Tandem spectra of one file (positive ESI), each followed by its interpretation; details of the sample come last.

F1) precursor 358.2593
358.258 100 C19H36NO5+ (precursor)
299.184 7 C16H27O5+
155.142 24 C10H19O+
145.049 3 C6H9O4+
144.101 2 C7H14NO2+
137.132 27 C10H17+
95.085 9 C7H11+
85.028 3 C4H5O2+
81.069 9 C6H9+
60.080 2 C3H10N+
Interpretation: Ion formula C19H36NO5+; adduct and structure open. (p = 0.99). Retention time: 455 s.

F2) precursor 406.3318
371.293 100 C25H39O2+
339.267 14 C24H35O+
321.256 8 C24H33+
311.269 7
275.199 7 C18H27O2+
261.184 10 C17H25O2+
215.179 8 C16H23+
201.163 6 C15H21+
161.131 6 C12H17+
135.116 7 C10H15+
Interpretation: Ion formula C25H44NO3+; adduct and structure open. Class: Steroids and steroid derivatives. (p = 1.00). Retention time: 488 s.

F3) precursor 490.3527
479.997 8
472.342 18
448.228 9
430.330 100 C27H44NO3+
412.318 23 C27H42NO2+
383.293 21 C26H39O2+
372.023 4
273.221 21
140.185 4
85.975 3
Interpretation: Likely formula C29H47NO5 ([M+H]+, ion C29H48NO5+). Class: Steroids and steroid derivatives. (p = 0.92). Retention time: 440 s.
Possible structures for C29H47NO5 [M+H]+ (probability): CC(=O)OC1CC(CO)CNC12OC1CC3C4CCC5CC(O)CCC5(C)C4CCC3(C)C1C2C (in silico), p=0.17 | none of these, p=0.83

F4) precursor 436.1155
436.112 8 C21H23ClNO7+ (precursor)
390.073 31 C19H17ClNO6+
362.077 10 C18H17ClNO5+
348.061 3
346.083 5 C18H17ClNO4+
332.067 17 C17H15ClNO4+
330.051 7 C17H13ClNO4+
318.052 40 C16H13ClNO4+
317.044 3
286.026 100 C15H9ClNO3+
Interpretation: Likely formula C21H22ClNO7 ([M+H]+, ion C21H23ClNO7+). Class: Benzene and substituted derivatives. (p = 0.98). Retention time: 507 s.
Possible structures for C21H22ClNO7 [M+H]+ (probability): CCOC(=O)c1c(COCC(=O)OC)nc(C)c(C(=O)OC)c1-c1ccccc1Cl (in silico), p=0.19 | CCOC(=O)c1c(C)nc(COCC(=O)O)c(C(=O)OCC)c1-c1ccccc1Cl (in silico), p=0.03 | none of these, p=0.78

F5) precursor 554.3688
289.179 4
200.237 6 C13H30N+
158.117 100 C8H16NO2+
123.080 3
116.106 11 C6H14NO+
116.070 13 C5H10NO2+
113.059 4 C6H9O2+
98.096 7 C6H12N+
72.080 3
Interpretation: Ion formula C30H52NO8+; adduct and structure open. Class: Organooxygen compounds. (p = 0.98). Retention time: 506 s.

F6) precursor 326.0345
294.008 8 C14H10Cl2NO2+
266.012 63 C13H10Cl2NO+
231.044 100 C13H10ClNO+•
230.036 21 C13H9ClNO+
Interpretation: Likely formula C15H13Cl2NO3 ([M+H]+, ion C15H14Cl2NO3+). (p = 1.00). Retention time: 512 s.
Possible structures for C15H13Cl2NO3 [M+H]+ (probability): COC(=O)Cc1ccccc1Nc1c(Cl)cc(O)cc1Cl (in silico), p=0.08 | methyl 2-[2-(2,6-dichloroanilino)-5-hydroxyphenyl]acetate, COC(=O)Cc1cc(O)ccc1Nc1c(Cl)cccc1Cl (in silico), p=0.04 | COC(=O)Cc1ccccc1Nc1c(Cl)ccc(O)c1Cl (in silico), p=0.04 | none of these, p=0.84

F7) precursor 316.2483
316.248 35 C17H34NO4+ (precursor)
298.271 2
288.177 2
274.160 2
257.174 26 C14H25O4+
99.043 100 C5H7O2+
Interpretation: Ion formula C17H34NO4+; adduct and structure open. (p = 1.00). Retention time: 473 s.

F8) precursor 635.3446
510.257 7 C28H36N3O6+
478.231 3
385.174 5 C21H25N2O5+
331.164 15 C18H23N2O4+
317.148 3
303.169 5 C17H23N2O3+
299.138 9 C17H19N2O3+
289.154 100 C16H21N2O3+
192.065 4
180.101 17 C10H14NO2+
Interpretation: Likely formula C35H46N4O7 ([M+H]+, ion C35H47N4O7+). (p = 0.96). Retention time: 486 s.

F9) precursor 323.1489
291.122 100 C16H19O5+
287.998 30
263.128 43 C15H19O4+
259.095 35 C15H15O4+
249.111 17 C14H17O4+
231.101 70 C14H15O3+
227.069 19 C14H11O3+
217.085 53 C13H13O3+
211.059 25 C10H11O5+
199.074 29
Interpretation: Ion formula C17H23O6+; adduct and structure open. (p = 0.95). Retention time: 501 s.

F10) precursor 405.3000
373.272 15 C24H37O3+
369.277 26 C25H37O2+
355.262 65 C24H35O2+
337.251 31 C24H33O+
319.241 9 C24H31+
309.256 100 C23H33+
245.153 6 C16H21O2+
215.178 12 C16H23+
149.132 6 C11H17+
145.100 13 C11H13+
Interpretation: [M+H]+ of methyl (3alpha)-3-hydroxy-12-oxocholan-24-oate (C25H40O4); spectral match. COC(=O)CCC(C)C1CCC2C3CCC4CC(O)CCC4(C)C3CC(=O)C12C. Retention time: 571 s.

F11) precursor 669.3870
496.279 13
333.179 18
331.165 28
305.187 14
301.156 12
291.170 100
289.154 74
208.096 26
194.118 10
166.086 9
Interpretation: Not annotated. Retention time: 483 s.

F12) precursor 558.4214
433.237 16
373.175 22
175.132 27 C9H19O3+
145.085 23 C7H13O3+
131.070 80 C6H11O3+
117.090 100 C6H13O2+
117.054 19 C5H9O3+
115.075 8 C6H11O2+
73.064 26 C4H9O+
59.049 64 C3H7O+
Interpretation: Likely formula C27H56O10 ([M+NH4]+, ion C27H60NO10+). Class: Organooxygen compounds. (p = 0.92). Retention time: 464 s.
Possible structures for C27H56O10 [M+NH4]+ (probability): PPG (9), CC(O)COC(C)COC(C)COC(C)COC(C)COC(C)COC(C)COC(C)COC(C)CO, p=0.18 | none of these, p=0.82

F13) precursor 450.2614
450.255 70 C21H41NO7P+ (precursor)
432.306 13
418.257 15
325.155 9
309.241 100 C19H33O3+
278.249 11
266.193 11
212.237 36 C14H30N+
144.102 16 C7H14NO2+
115.075 9 C6H11O2+
Interpretation: Fragments are those of a lysophosphatidylethanolamine. Mass fits LPE 16:2, C21H40NO7P, as [M+H]+. The chain is known only by its carbons and double bonds. Retention time: 507 s.

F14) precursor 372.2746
372.274 100 C20H38NO5+ (precursor)
313.201 17
212.202 8
185.018 5
155.142 41 C10H19O+
137.132 67 C10H17+
99.044 36 C5H7O2+
95.085 24 C7H11+
81.069 23 C6H9+
57.938 4
Interpretation: Ion formula C20H38NO5+; adduct and structure open. (p = 0.99). Retention time: 488 s.

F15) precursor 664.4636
277.215 100 C18H29O2+
233.189 61 C16H25O+
177.111 23 C8H17O4+
165.090 26 C10H13O2+
147.080 17 C10H11O+
133.085 97 C6H13O3+
121.064 18 C8H9O+
89.059 86 C4H9O2+
87.043 17 C4H7O2+
57.070 13 C4H9+
Interpretation: Likely formula C34H62O11 ([M+NH4]+, ion C34H66NO11+). (p = 0.98). Retention time: 570 s.
Possible structures for C34H62O11 [M+NH4]+ (probability): Oxtoxynol-10, CC(C)(C)CC(C)(C)c1ccc(OCCOCCOCCOCCOCCOCCOCCOCCOCCOCCO)cc1, p=0.48 | CCCCCCCCc1ccc(OCCOCCOCCOCCOCCOCCOCCOCCOCCOCCO)cc1, p=0.10 | none of these, p=0.42

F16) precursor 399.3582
296.294 100 C19H38NO+
111.912 2
Interpretation: Likely formula C23H46N2O3 ([M+H]+, ion C23H47N2O3+). Class: Carboxylic acids and derivatives. (p = 0.92). Retention time: 553 s.
Possible structures for C23H46N2O3 [M+H]+ (probability): pendecamaine, CCCCCCCCCCCCCCCC(=O)NCCC[N+](C)(C)CC(=O)[O-], p=0.44 | none of these, p=0.56

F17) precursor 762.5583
177.111 18 C8H17O4+
145.085 24 C7H13O3+
133.085 58 C6H13O3+
117.091 33 C6H13O2+
113.131 15 C8H17+
89.059 65 C4H9O2+
73.064 16 C4H9O+
71.085 100 C5H11+
59.049 20 C3H7O+
57.069 27 C4H9+
Interpretation: Likely formula C37H76O14 ([M+NH4]+, ion C37H80NO14+). Class: Organooxygen compounds. (p = 0.90). Retention time: 578 s.
Possible structures for C37H76O14 [M+NH4]+ (probability): CCCCCCCCOCC(C)OCC(C)OCC(C)OCCOCCOCCOCCOCCOCCOCCOCCOCCOCCO (in silico), p=0.19 | CCCCCCCCCCCOCCOCCOCCOCCOCCOCCOCCOCCOCCOCCOCCOCCOCCO, p=0.08 | none of these, p=0.73

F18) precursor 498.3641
177.112 4 C8H17O4+
161.080 12 C7H13O4+
133.085 14 C6H13O3+
117.091 2
117.054 100 C5H9O3+
89.059 19 C4H9O2+
85.101 8 C6H13+
71.085 10 C5H11+
59.049 4
57.070 2
Interpretation: Likely formula C24H48O9 ([M+NH4]+, ion C24H52NO9+). Class: Carboxylic acids and derivatives. (p = 0.99). Retention time: 577 s.
Possible structures for C24H48O9 [M+NH4]+ (probability): CCCCCCCCCOCCOCCOCCOCCOCCOCCOCC(=O)OC (in silico), p=0.22 | none of these, p=0.78

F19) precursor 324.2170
324.222 27
265.142 6 C15H21O4+
158.117 2
99.043 100 C5H7O2+
Interpretation: Ion formula C18H30NO4+; adduct and structure open. (p = 1.00). Retention time: 454 s.

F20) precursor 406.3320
389.652 8
359.294 12 C24H39O2+
333.184 7
214.251 15 C14H32N+
212.237 100 C14H30N+
199.949 8
92.097 8
67.997 7
Interpretation: Ion formula C25H44NO3+; adduct and structure open. (p = 0.98). Retention time: 510 s.

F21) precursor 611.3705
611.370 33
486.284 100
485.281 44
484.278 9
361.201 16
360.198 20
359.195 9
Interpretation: No confident match or formula. Retention time: 418 s.

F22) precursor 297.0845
297.084 100 C14H12F3N2O2+ (precursor)
279.073 29 C14H10F3N2O+
277.079 1
236.200 1
Interpretation: Best structure, with high confidence: Flunixin, Cc1c(Nc2ncccc2C(=O)O)cccc1C(F)(F)F (C14H11F3N2O2, [M+H]+). Class: Benzene and substituted derivatives. (p = 0.96). Retention time: 435 s.
Possible structures for C14H11F3N2O2 [M+H]+ (probability): Flunixin, Cc1c(Nc2ncccc2C(=O)O)cccc1C(F)(F)F, p=0.96 | none of these, p=0.04

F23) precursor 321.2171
321.220 16
247.180 7 C15H23N2O+
196.133 100 C11H18NO2+
164.106 3
126.091 3
122.096 8 C8H12N+
Interpretation: Likely formula C18H28N2O3 ([M+H]+, ion C18H29N2O3+). (p = 0.86). Retention time: 447 s.

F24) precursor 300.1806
268.201 55
240.158 15 C13H22NO3+
215.070 11
176.091 100 C7H14NO4+
158.081 18 C7H12NO3+
144.065 65 C6H10NO3+
125.096 13 C8H13O+
116.070 25 C5H10NO2+
98.059 7 C5H8NO+
97.101 10 C7H13+
Interpretation: Ion formula C15H26NO5+; adduct and structure open. Class: Carboxylic acids and derivatives. (p = 0.99). Retention time: 439 s.

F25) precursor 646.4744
177.111 17 C8H17O4+
133.085 73 C6H13O3+
127.147 7 C9H19+
117.091 11 C6H13O2+
107.070 9 C4H11O3+
89.059 100 C4H9O2+
87.043 8 C4H7O2+
85.101 21 C6H13+
71.085 20 C5H11+
57.070 6 C4H9+
Interpretation: Likely formula C31H64O12 ([M+NH4]+, ion C31H68NO12+). Class: Organooxygen compounds. (p = 0.97). Retention time: 542 s.
Possible structures for C31H64O12 [M+NH4]+ (probability): CCCCCCCCCOCCOCCOCCOCCOCCOCCOCCOCCOCCOCCOCCO, p=0.45 | none of these, p=0.55

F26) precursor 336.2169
336.217 100 C19H30NO4+ (precursor)
304.189 3 C18H26NO3+
303.022 1
277.142 5 C16H21O4+
222.186 1
175.112 2 C12H15O+
157.049 2 C7H9O4+
147.116 5 C11H15+
115.075 2 C6H11O2+
85.028 8 C4H5O2+
Interpretation: Ion formula C19H30NO4+; adduct and structure open. (p = 1.00). Retention time: 410 s.

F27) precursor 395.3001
337.309 6
217.121 5
177.112 11 C8H17O4+
151.096 8 C6H15O4+
133.085 54 C6H13O3+
117.054 11 C5H9O3+
107.070 8 C4H11O3+
89.059 100 C4H9O2+
71.085 27 C5H11+
57.070 7 C4H9+
Interpretation: Likely formula C20H42O7 ([M+H]+, ion C20H43O7+). (p = 0.95). Retention time: 515 s.
Possible structures for C20H42O7 [M+H]+ (probability): CCCCCCCCOCCOCCOCCOCCOCCOCCO, p=0.46 | none of these, p=0.54

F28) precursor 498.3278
373.210 4
203.128 2
145.085 100 C7H13O3+
87.044 2
73.064 39 C4H9O+
Interpretation: Likely formula C23H44O10 ([M+NH4]+, ion C23H48NO10+). Class: Carboxylic acids and derivatives. (p = 0.91). Retention time: 530 s.

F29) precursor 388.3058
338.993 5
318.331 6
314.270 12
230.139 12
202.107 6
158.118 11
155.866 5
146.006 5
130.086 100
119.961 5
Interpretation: No annotation. Retention time: 524 s.

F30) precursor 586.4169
177.112 5 C8H17O4+
161.080 9 C7H13O4+
133.086 17 C6H13O3+
117.090 4 C6H13O2+
117.054 100 C5H9O3+
89.059 26 C4H9O2+
85.101 9 C6H13+
71.085 12 C5H11+
59.049 6 C3H7O+
57.070 3
Interpretation: Likely formula C28H56O11 ([M+NH4]+, ion C28H60NO11+). Class: Carboxylic acids and derivatives. (p = 0.97). Retention time: 574 s.
Possible structures for C28H56O11 [M+NH4]+ (probability): CCCCCCCCCOCCOCCOCCOCCOCCOCCOCCOCCOCC(=O)OC (in silico), p=0.22 | none of these, p=0.78

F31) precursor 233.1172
233.116 81 C14H17O3+ (precursor)
205.122 25 C13H17O2+
177.090 24 C11H13O2+
174.099 5
173.131 3
173.096 100 C12H13O+
159.116 3
155.085 3
145.101 19 C11H13+
Interpretation: Ion formula C14H17O3+; adduct and structure open. (p = 1.00). Retention time: 514 s.

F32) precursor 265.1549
265.154 100 C14H21N2O3+ (precursor)
249.123 6 C13H17N2O3+
232.120 1
231.044 4
230.036 1
220.165 1
219.161 8
215.118 1 C13H15N2O+
205.141 1
204.138 18 C13H18NO+
Interpretation: Ion formula C14H21N2O3+; adduct and structure open. (p = 0.91). Retention time: 511 s.

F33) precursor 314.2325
314.234 100 C17H32NO4+ (precursor)
295.017 4
255.158 30 C14H23O4+
235.108 2
234.019 2
169.020 2
157.050 4
153.127 3 C10H17O+
99.043 30 C5H7O2+
85.028 24 C4H5O2+
Interpretation: Lipid: CAR 10:1 (C17H31NO4, [M+H]+). Double-bond position and branching are not determined. Retention time: 437 s.

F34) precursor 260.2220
260.221 38 C14H30NO3+ (precursor)
200.172 9
199.168 77 C12H23O2+
106.086 23 C4H12NO2+
89.078 4
88.075 100 C4H10NO+
70.065 4 C4H8N+
Interpretation: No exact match. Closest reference: Lauryl diethanolamide, CCCCCCCCCCCC(=O)N(CCO)CCO ([M+H]+ 288.2533), shifted by -28.0313 (-C2H4). 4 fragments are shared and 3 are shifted. That gives C14H29NO3 ([M+H]+). Most simply C2H4 fewer (chain two carbons shorter), position undetermined. Treat the relationship as a lead only. Retention time: 469 s.

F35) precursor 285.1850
285.184 70 C19H25O2+ (precursor)
267.173 18 C19H23O+
173.095 4 C12H13O+
159.116 4 C12H15+
151.111 22 C10H15O+
147.116 12 C11H15+
135.080 6 C9H11O+
133.101 6 C10H13+
122.067 8
121.064 100 C8H9O+
Interpretation: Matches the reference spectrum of Androsta-1,4-Dien-3,17-Dione. Formula C19H24O2, ion [M+H]+, structure CC12CCC3C(CCC4=CC(=O)C=CC43C)C1CCC2=O. Retention time: 439 s.

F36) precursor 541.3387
541.334 29 C30H45N4O5+ (precursor)
467.301 11 C29H41NO4+•
454.269 12 C26H36N3O4+
416.253 100 C23H34N3O4+
402.237 40 C22H32N3O4+
384.227 61 C22H30N3O3+
370.211 24 C21H28N3O3+
342.216 82 C20H28N3O2+
328.201 11 C19H26N3O2+
150.091 4 C9H12NO+
Interpretation: Likely formula C30H44N4O5 ([M+H]+, ion C30H45N4O5+). (p = 0.90). Retention time: 493 s.

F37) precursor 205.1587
205.158 100 C14H21O+ (precursor)
187.148 2 C14H19+
187.111 3
163.111 3 C11H15O+
159.116 3 C12H15+
149.096 1 C10H13O+
149.059 2
145.101 8 C11H13+
131.085 1 C10H11+
83.049 1 C5H7O+
Interpretation: Ion formula C14H21O+; adduct and structure open. (p = 1.00). Retention time: 533 s.

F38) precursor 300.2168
300.216 100 C16H30NO4+ (precursor)
287.998 1
268.200 1
241.143 6 C13H21O4+
99.043 28 C5H7O2+
Interpretation: Ion formula C16H30NO4+; adduct and structure open. (p = 0.93). Retention time: 407 s.

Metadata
Source given for the study: environmental samples
Acquired on: LTQ Orbitrap Elite
Run details: extract: PPL solid-phase extraction; latitude and longitude as deposited: 32.55 N, 117.08 W; site: Tijuana River; material: seawater or river water; method: LC-MS/MS positive mode, LTQ Orbitrap Elite; setting: river water (Tijuana River)
Project: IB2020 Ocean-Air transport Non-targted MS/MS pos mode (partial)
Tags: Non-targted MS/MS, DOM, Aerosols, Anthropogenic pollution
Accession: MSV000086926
